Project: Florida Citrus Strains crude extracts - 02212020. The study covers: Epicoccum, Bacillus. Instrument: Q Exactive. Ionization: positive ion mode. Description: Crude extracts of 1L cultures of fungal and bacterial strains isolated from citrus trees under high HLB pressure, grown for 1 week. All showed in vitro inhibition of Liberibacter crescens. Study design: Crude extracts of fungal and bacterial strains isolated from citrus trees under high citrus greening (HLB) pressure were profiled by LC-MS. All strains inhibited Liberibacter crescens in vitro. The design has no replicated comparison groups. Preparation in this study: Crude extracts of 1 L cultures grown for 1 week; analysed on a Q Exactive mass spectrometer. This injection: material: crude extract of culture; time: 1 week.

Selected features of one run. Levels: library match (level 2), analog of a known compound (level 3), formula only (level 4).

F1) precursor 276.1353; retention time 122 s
84.0452/19(C4H6NO+ loss of C10H12N2O2)  91.0549/1  120.0814/100(C8H10N+ loss of C6H8N2O3)  186.0919/13(C12H12NO+ loss of C2H6N2O2)  203.1188/2  231.1135/68(C13H15N2O2+ loss of CH3NO)  259.1085/71(C14H15N2O3+ loss of NH3)  276.1361/2(C14H18N3O3+ precursor)
ID: Composition C14H18N3O3+; not identified further. Likely class: Carboxylic acids and derivatives. Estimated probability 1.00.
Possible structures for C14H17N3O3 [M+H]+ (probability): Cyclo(S-Phe-S-Gln), NC(=O)CCC1NC(=O)C(Cc2ccccc2)NC1=O (0.30); other (0.70)

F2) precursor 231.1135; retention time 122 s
84.0453/3  86.0973/1  107.0499/32(C7H7O+ loss of C6H8N2O)  114.0557/1  119.0499/1  120.0815/9(C8H10N+ loss of C5H5NO2)  125.0716/100(C6H9N2O+ loss of C7H6O)  129.1110/2  167.0422/3  176.0475/2
176.1076/12(C11H14NO+ loss of C2HNO)  186.0920/10(C12H12NO+ loss of CH3NO)  203.1186/29(C12H15N2O+ loss of CO)  213.1021/2  231.1128/23(C13H15N2O2+ precursor)
ID: Composition C13H15N2O2+; not identified further. Possibly formed in the source. Estimated probability 0.99.

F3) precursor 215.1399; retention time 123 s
83.0500/2  84.0453/4(C4H6NO+ loss of C6H13NO2)  84.0817/4  85.0405/4  86.0609/2  86.0973/33(C5H12N+ loss of C5H7NO3)  100.0765/60(C5H10NO+ loss of C5H9NO2)  101.0716/4(C4H9N2O+ loss of C6H10O2)  109.1019/1  112.0763/2
112.1128/1  113.0716/9(C5H9N2O+ loss of C5H10O2)  113.1080/6(C6H13N2+ loss of C4H6O3)  114.0920/6(C6H12NO+ loss of C4H7NO2)  124.1127/2  126.1283/13(C8H16N+ loss of C2H3NO3)  127.0872/5(C6H11N2O+ loss of C4H8O2)  128.0712/12(C6H10NO2+ loss of C4H9NO)  129.1028/4  130.0868/5(C6H12NO2+ loss of C4H7NO)
139.0740/2  141.0666/4  141.1027/59(C7H13N2O+ loss of C3H6O2)  141.1391/19(C8H17N2+ loss of C2H2O3)  142.1230/2  143.1183/3  152.1075/4(C9H14NO+ loss of CH5NO2)  153.1393/2  169.1342/100(C9H17N2O+ loss of CH2O2)  170.1179/2
171.1133/6(C8H15N2O2+ loss of C2H4O)  173.0928/2  187.1447/8(C9H19N2O2+ loss of CO)  197.1085/12  197.1292/58(C10H17N2O2+ loss of H2O)  215.1396/38(C10H19N2O3+ precursor)
ID: Likely formula C10H18N2O3 ([M+H]+, ion C10H19N2O3+). Estimated probability 0.94.
Possible structures for C10H18N2O3 [M+H]+ (probability): CC(C)CC1NC(=O)C(C(C)O)NC1=O (0.18); 3-butan-2-yl-6-(1-hydroxyethyl)piperazine-2,5-dione, CCC(C)C1NC(=O)C(C(C)O)NC1=O (in silico) (0.10); CC(C)CC1NC(C(C)C(=O)O)NC1=O (0.03); other (0.69)

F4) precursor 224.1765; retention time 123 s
109.0768/5(C6H9N2+ loss of C6H13NO)  110.0848/1  111.0922/1  121.0655/1  122.0720/1  123.0558/1  124.1129/1  135.0919/1  136.0762/1  137.1080/1
147.0919/1  149.0602/1  164.1075/1  165.1029/1  165.1393/44(C10H17N2+ loss of C2H5NO)  178.1070/1  179.1549/1  181.1342/8(C10H17N2O+ loss of C2H5N)  182.1307/1  182.1660/4(C10H20N3+ loss of C2H2O)
206.1011/4  206.1302/2  206.1662/1  207.0772/1  207.1499/11(C12H19N2O+ loss of NH3)  224.1766/100(C12H22N3O+ precursor)
ID: Likely formula C12H21N3O ([M+H]+, ion C12H22N3O+). Estimated probability 0.83.

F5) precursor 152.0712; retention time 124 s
77.0391/1  79.0548/9(C6H7+ loss of C2H3NO2)  95.0497/43(C6H7O+ loss of C2H3NO)  107.0495/96(C7H7O+ loss of CH3NO)  135.0441/100(C8H7O2+ loss of NH3)  152.0706/24(C8H10NO2+ precursor)
ID: Composition C8H10NO2+; not identified further. Estimated probability 1.00.

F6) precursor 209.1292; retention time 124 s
84.0816/1  98.0608/1  113.0716/2  122.0099/1  124.1127/1  125.0715/82(C6H9N2O+ loss of C5H8O)  153.0664/16(C7H9N2O2+ loss of C4H8)  153.1391/4(C9H17N2+ loss of C2O2)  161.0715/2  163.1235/2
164.0826/1  171.0773/1  181.1341/5(C10H17N2O+ loss of CO)  209.1292/100(C11H17N2O2+ precursor)
ID: Composition C11H17N2O2+; not identified further. Estimated probability 0.97.

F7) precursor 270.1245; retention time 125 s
120.0450/3  123.0923/11(C7H11N2+ loss of C8H5NO2)  148.0398/3  149.0712/2  167.0820/100(C8H11N2O2+ loss of C7H5N)  242.1294/31(C14H16N3O+ loss of CO)  252.1137/2  270.1242/41(C15H16N3O2+ precursor)
ID: Likely formula C15H15N3O2 ([M+H]+, ion C15H16N3O2+). Estimated probability 0.92.

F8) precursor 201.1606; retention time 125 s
86.0609/3(C4H8NO+ loss of C6H13NO)  86.0973/74(C5H12N+ loss of C5H9NO2)  102.0921/2  105.0343/3  106.0376/4  117.0221/4  125.0351/1  125.0715/1  128.1076/65(C7H14NO+ loss of C3H7NO)  141.0663/8
142.1232/29(C8H16NO+ (piece *CCCCCNC(=O)CC))  145.1340/100(C7H17N2O+ (piece *NCCCCCNC(C)=O))  153.0664/4  156.1025/2  159.0325/4  159.1497/31(C8H19N2O+ loss of C2H2O)  173.1289/2  183.1500/4(C10H19N2O+ loss of H2O)  201.1604/34(C10H21N2O2+ precursor)
ID: [M+H]+ of C10H20N2O2; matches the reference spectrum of CCC(=O)NCCCCCNC(C)=O.

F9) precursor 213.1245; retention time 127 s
82.0659/1  83.0500/2(C5H7O+ loss of C5H10N2O2)  84.0816/2(C5H10N+ loss of C5H7NO3)  86.0609/11(C4H8NO+ loss of C6H9NO2)  88.0223/4  98.0608/2(C5H8NO+ loss of C5H9NO2)  99.0924/3(C5H11N2+ loss of C5H6O3)  100.0764/10(C5H10NO+ loss of C5H7NO2)  107.0862/1  114.0556/21(C5H8NO2+ loss of C5H9NO)
115.0759/1(C6H11O2+ loss of C4H6N2O)  125.0715/2(C6H9N2O+ loss of C4H8O2)  126.0919/2(C7H12NO+ loss of C3H5NO2)  139.0872/1  139.1234/1(C8H15N2+ loss of C2H2O3)  140.1075/17(C8H14NO+ loss of C2H3NO2)  149.1081/1  150.0919/1  151.0732/13  153.0902/1
167.1185/9(C9H15N2O+ loss of CH2O2)  168.1024/3(C9H14NO2+ loss of CH3NO)  181.1341/3  183.1000/1  185.0722/2  195.1137/4(C10H15N2O2+ loss of H2O)  196.0979/1  213.1237/100(C10H17N2O3+ precursor)
ID: Composition C10H17N2O3+; not identified further. Estimated probability 1.00.
Possible structures for C10H16N2O3 [M+H]+ (probability): CC(C)C1NC(=O)C2CC(O)CN2C1=O (0.18); CC(C)C1NC(=O)C2C(O)CCN2C1=O (0.09); staphyloamide B, CC(C)C1NC(=O)C2(O)CCCN2C1=O (0.05); CC(C)C1N=C(O)C2CCC(O)N2C1=O (in silico) (0.04); other (0.64)

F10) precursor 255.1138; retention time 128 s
86.0610/2  86.0975/2  94.0298/1  98.0609/19(C5H8NO+ loss of C10H7NO)  99.0929/1  113.0352/3(C4H5N2O2+ loss of C11H10)  125.0715/1  127.0733/19  130.0658/78(C9H8N+ loss of C6H7NO2)  133.0526/1
139.0737/2  143.0736/24(C10H9N+•)  151.0956/1  153.1033/1  154.1065/1  158.0607/17(C10H8NO+ loss of C5H7NO)  167.1182/2  168.1223/2  170.0607/1  184.0760/2
189.1026/1  191.1185/2  195.1133/11  195.1354/7  196.1171/9  212.0712/4(C13H10NO2+ loss of C2H5N)  214.1267/1  223.1435/2  225.1135/1  227.1185/19(C14H15N2O+ loss of CO)
237.1051/2  237.1231/2  237.1597/3  238.0621/2  238.0951/1  255.1126/100(C15H15N2O2+ precursor)
ID: Likely formula C15H14N2O2 ([M+H]+, ion C15H15N2O2+). Estimated probability 0.87.

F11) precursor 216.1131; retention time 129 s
84.0452/2  97.0657/1  103.0550/2  122.0801/2  144.0812/2  145.0765/3  150.0751/2  157.0766/100(C10H9N2+ loss of C2H5NO)  170.1377/1  170.1545/4
171.0922/8(C11H11N2+ loss of CH3NO)  174.1031/4(C10H12N3+ loss of C2H2O)  188.1198/1  198.0780/3  198.1321/1  198.1497/5  199.0872/29(C12H11N2O+ loss of NH3)  216.1140/63(C12H14N3O+ precursor)
ID: Composition C12H14N3O+; not identified further. Estimated probability 0.99.

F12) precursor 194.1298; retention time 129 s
110.0720/4  135.0922/100(C8H11N2+ loss of C2H5NO)  146.0605/4  149.1078/30(C9H13N2+ loss of CH3NO)  152.1186/3  176.0904/2  177.1028/30(C10H13N2O+ loss of NH3)  194.1296/23(C10H16N3O+ precursor)
ID: Composition C10H16N3O+; not identified further. Estimated probability 0.99.
